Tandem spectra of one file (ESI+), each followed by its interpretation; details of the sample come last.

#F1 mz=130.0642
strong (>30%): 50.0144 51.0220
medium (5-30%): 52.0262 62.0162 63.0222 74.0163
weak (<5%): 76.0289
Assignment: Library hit: Quinoline; C9H7N; [M+H]+; c1ccc2ncccc2c1. Belongs to Organoheterocyclic compounds / Quinolines and derivatives. It comes off at 1.5 min.
Fragment ions: 63.0222 C5H3+ loss of C4H5N; 51.0220 C4H3+ loss of C5H5N

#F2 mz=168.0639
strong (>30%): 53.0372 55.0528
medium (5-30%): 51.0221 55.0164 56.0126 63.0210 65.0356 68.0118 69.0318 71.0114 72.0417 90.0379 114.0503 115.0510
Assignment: The ion is C8H10NO3+. Estimated probability 0.99. It comes off at 1.6 min.
Fragment ions: 71.0114 C3H3O2+ loss of C5H7NO; 69.0318 C4H5O+ loss of C4H5NO2; 68.0118 C3H2NO+ loss of C5H8O2; 56.0126 C2H2NO+ loss of C6H8O2; 55.0528 C4H7+ loss of C4H3NO3; 55.0164 C3H3O+ loss of C5H7NO2; 53.0372 C4H5+ loss of C4H5NO3; 51.0221 C4H3+ loss of C4H7NO3

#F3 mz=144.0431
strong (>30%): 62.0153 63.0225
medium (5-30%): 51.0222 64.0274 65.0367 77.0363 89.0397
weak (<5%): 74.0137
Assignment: The ion is C9H6NO+. Estimated probability 1.00. It comes off at 1.6 min.
Fragment ions: 89.0397 C7H5+ loss of C2HNO; 63.0225 C5H3+ loss of C4H3NO; 51.0222 C4H3+ loss of C5H3NO

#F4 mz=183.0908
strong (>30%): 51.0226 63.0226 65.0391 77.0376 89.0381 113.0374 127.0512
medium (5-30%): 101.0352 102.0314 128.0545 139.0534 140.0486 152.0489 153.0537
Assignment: Likely formula C12H10N2 ([M+H]+, ion C12H11N2+). Estimated probability 0.96. It comes off at 1.7 min.
Ranked candidates for C12H10N2 [M+H]+: 5,10-dihydrophenazine, c1ccc2c(c1)Nc1ccccc1N2, p=0.07; 9H-carbazol-3-amine, Nc1ccc2[nH]c3ccccc3c2c1, p=0.05; other, p=0.88
Fragment ions: 152.0489 C11H6N+ loss of CH5N; 140.0486 C10H6N+ loss of C2H5N; 139.0534 C11H7+ loss of CH4N2; 113.0374 C9H5+ loss of C3H6N2; 89.0381 C7H5+ loss of C5H6N2; 77.0376 C6H5+ loss of C6H6N2; 65.0391 C5H5+ loss of C7H6N2; 63.0226 C5H3+ loss of C7H8N2; 51.0226 C4H3+ loss of C8H8N2

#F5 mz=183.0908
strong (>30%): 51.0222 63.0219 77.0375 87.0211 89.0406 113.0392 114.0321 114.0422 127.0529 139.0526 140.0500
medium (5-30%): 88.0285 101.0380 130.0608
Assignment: Likely formula C12H10N2 ([M+H]+, ion C12H11N2+). Estimated probability 0.96. It comes off at 1.8 min.
Ranked candidates for C12H10N2 [M+H]+: 5,10-dihydrophenazine, c1ccc2c(c1)Nc1ccccc1N2, p=0.07; 9H-carbazol-3-amine, Nc1ccc2[nH]c3ccccc3c2c1, p=0.05; other, p=0.88
Fragment ions: 140.0500 C10H6N+ loss of C2H5N; 139.0526 C11H7+ loss of CH4N2; 127.0529 C10H7+ loss of C2H4N2; 113.0392 C9H5+ loss of C3H6N2; 101.0380 C8H5+ loss of C4H6N2; 77.0375 C6H5+ loss of C6H6N2; 63.0219 C5H3+ loss of C7H8N2; 51.0222 C4H3+ loss of C8H8N2

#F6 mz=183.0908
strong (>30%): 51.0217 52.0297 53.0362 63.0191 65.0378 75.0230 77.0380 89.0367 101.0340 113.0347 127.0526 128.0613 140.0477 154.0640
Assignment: Likely formula C12H10N2 ([M+H]+, ion C12H11N2+). Estimated probability 0.94. It comes off at 1.8 min.
Fragment ions: 154.0640 C11H8N+ loss of CH3N; 140.0477 C10H6N+ loss of C2H5N; 127.0526 C10H7+ loss of C2H4N2; 89.0367 C7H5+ loss of C5H6N2; 77.0380 C6H5+ loss of C6H6N2; 65.0378 C5H5+ loss of C7H6N2; 51.0217 C4H3+ loss of C8H8N2

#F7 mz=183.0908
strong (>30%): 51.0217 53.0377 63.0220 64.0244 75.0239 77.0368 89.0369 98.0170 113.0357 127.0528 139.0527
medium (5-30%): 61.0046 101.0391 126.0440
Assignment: Likely formula C12H10N2 ([M+H]+, ion C12H11N2+). Estimated probability 0.96. It comes off at 1.8 min.
Ranked candidates for C12H10N2 [M+H]+: 5,10-dihydrophenazine, c1ccc2c(c1)Nc1ccccc1N2, p=0.07; 9H-carbazol-3-amine, Nc1ccc2[nH]c3ccccc3c2c1, p=0.05; other, p=0.88
Fragment ions: 139.0527 C11H7+ loss of CH4N2; 127.0528 C10H7+ loss of C2H4N2; 101.0391 C8H5+ loss of C4H6N2; 89.0369 C7H5+ loss of C5H6N2; 77.0368 C6H5+ loss of C6H6N2; 63.0220 C5H3+ loss of C7H8N2; 53.0377 C4H5+ loss of C8H6N2; 51.0217 C4H3+ loss of C8H8N2

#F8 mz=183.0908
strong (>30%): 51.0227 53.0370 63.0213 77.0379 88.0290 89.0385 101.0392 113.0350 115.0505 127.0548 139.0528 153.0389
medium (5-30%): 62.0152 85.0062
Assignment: Likely formula C12H10N2 ([M+H]+, ion C12H11N2+). Estimated probability 0.95. It comes off at 1.8 min.
Ranked candidates for C12H10N2 [M+H]+: 5,10-dihydrophenazine, c1ccc2c(c1)Nc1ccccc1N2, p=0.07; 9H-carbazol-3-amine, Nc1ccc2[nH]c3ccccc3c2c1, p=0.05; other, p=0.88
Fragment ions: 139.0528 C11H7+ loss of CH4N2; 127.0548 C10H7+ loss of C2H4N2; 101.0392 C8H5+ loss of C4H6N2; 89.0385 C7H5+ loss of C5H6N2; 77.0379 C6H5+ loss of C6H6N2; 63.0213 C5H3+ loss of C7H8N2; 53.0370 C4H5+ loss of C8H6N2; 51.0227 C4H3+ loss of C8H8N2

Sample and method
Species: Antarctic bacteria
Mass spectrometer: Agilent QTOF
Preparation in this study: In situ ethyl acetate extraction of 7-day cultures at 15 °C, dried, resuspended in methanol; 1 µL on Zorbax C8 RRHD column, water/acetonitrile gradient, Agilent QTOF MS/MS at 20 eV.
Treatment: lipopolysaccharide (LPS)
Medium: M2
Data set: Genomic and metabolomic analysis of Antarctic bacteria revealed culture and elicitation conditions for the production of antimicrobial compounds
